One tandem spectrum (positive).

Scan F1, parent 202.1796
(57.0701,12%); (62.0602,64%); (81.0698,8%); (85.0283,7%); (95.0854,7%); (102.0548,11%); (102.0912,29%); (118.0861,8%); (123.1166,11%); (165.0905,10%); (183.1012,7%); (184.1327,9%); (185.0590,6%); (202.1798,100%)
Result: Composition C11H24NO2+; not identified further. Confidence 0.99. RT 95 s.
Annotated peaks: 57.0701: C4H9+; 62.0602: C2H8NO+; 81.0698: C6H9+; 85.0283: C4H5O2+; 95.0854: C7H11+; 102.0548: C4H8NO2+; 102.0912: C5H12NO+; 118.0861: C5H12NO2+ loss of C6H12; 123.1166: C9H15+ loss of C2H9NO2; 202.1798: C11H24NO2+ precursor
Structure candidates for C11H23NO2 [M+H]+, most likely first: 0.16 N-(2-hydroxyethyl)nonanamide, CCCCCCCCC(=O)NCCO; 0.04 4-Hydroxy-1-(2-hydroxyethyl)-2,2,6,6-tetramethylpiperidine, CC1(C)CC(O)CC(C)(C)N1CCO; 0.80 other

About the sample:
Organism or sample type: Alternaria
MS platform: Q Exactive
Preparation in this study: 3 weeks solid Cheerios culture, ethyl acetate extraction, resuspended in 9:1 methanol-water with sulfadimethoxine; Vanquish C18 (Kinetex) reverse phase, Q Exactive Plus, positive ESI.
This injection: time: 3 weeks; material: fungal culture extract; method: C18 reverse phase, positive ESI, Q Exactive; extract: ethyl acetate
Study: Chemical and Genetic Fungal Diversity
Repository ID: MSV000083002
